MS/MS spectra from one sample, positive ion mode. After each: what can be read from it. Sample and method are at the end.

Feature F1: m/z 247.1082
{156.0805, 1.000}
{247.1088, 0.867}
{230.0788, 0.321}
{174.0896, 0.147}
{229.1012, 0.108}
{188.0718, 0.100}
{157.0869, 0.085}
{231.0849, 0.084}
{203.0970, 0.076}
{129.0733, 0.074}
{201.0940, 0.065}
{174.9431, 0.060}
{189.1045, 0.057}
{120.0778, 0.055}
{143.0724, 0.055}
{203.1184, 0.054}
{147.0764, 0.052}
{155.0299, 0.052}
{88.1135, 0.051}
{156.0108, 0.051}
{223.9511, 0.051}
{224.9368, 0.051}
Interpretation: Composition C13H15N2O3+; not identified further. Estimated probability 0.94. Retention 136 s.
Fragment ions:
147.0764 C5H11N2O3+
156.0805 C11H10N+ (C2H5NO3 lost)
203.1184 C12H15N2O+ (CO2 lost)
247.1088 C13H15N2O3+ (precursor)

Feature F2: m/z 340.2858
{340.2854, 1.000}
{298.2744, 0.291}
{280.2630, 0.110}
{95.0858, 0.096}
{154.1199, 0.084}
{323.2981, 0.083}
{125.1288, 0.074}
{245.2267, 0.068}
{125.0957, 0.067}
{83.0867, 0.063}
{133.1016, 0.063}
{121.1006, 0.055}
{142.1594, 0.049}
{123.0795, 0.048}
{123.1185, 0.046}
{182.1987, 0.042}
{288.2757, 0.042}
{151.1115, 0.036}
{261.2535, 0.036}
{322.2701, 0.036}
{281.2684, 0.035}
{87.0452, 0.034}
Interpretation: Composition C20H38NO3+; not identified further. Estimated probability 0.92. Retention 406 s.
Fragment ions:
95.0858 C7H11+
121.1006 C9H13+
123.0795 C8H11O+
125.0957 C8H13O+
142.1594 C9H20N+
151.1115 C10H15O+
245.2267 C18H29+ (C2H9NO3 lost)
280.2630 C18H34NO+ (C2H4O2 lost)
298.2744 C18H36NO2+ (C2H2O lost)
340.2854 C20H38NO3+ (precursor)

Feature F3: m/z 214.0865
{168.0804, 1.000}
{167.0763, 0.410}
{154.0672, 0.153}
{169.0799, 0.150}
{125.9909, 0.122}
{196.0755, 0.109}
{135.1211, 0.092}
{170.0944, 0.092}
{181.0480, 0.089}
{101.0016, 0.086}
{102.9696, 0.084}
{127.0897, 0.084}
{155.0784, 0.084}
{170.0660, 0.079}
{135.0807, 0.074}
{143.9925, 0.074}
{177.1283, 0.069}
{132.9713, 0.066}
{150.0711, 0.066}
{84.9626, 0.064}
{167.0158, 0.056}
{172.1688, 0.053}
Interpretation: Ion C13H12NO2+, likely [M+H]+ of C13H11NO2; structure open. Estimated probability 0.96. Retention 146 s.
Ranked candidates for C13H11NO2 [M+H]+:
2-phenyl-2-pyridin-2-ylacetic acid, O=C(O)C(c1ccccc1)c1ccccn1 15%
other 85%
Fragment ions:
168.0804 C12H10N+ (CH2O2 lost)
196.0755 C13H10NO+ (H2O lost)

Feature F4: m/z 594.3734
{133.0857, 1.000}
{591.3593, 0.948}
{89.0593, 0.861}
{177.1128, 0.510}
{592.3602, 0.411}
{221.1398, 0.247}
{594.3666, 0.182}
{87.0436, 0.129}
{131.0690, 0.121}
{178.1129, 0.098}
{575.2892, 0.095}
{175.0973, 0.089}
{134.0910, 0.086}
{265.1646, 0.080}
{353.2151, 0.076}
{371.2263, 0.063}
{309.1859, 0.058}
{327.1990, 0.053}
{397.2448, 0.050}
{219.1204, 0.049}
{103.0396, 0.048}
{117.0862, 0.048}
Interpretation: Composition C25H56NO14+; not identified further. Likely class: Organooxygen compounds. Estimated probability 0.93. Retention 185 s.
Fragment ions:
87.0436 C4H7O2+
89.0593 C4H9O2+
103.0396 C4H7O3+
131.0690 C6H11O3+
177.1128 C8H17O4+
221.1398 C13H19NO2+•
265.1646 C12H25O6+
309.1859 C21H25O2+
327.1990 C14H31O8+
371.2263 C16H35O9+
594.3666 C25H56NO14+ (precursor)

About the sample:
Organism: Homo sapiens
Instrument: maXis
Study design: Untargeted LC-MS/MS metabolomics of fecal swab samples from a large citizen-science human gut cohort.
Material: feces
Extract: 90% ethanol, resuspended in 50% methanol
Title: AmericanGut3K dataset
Tags: Fecal
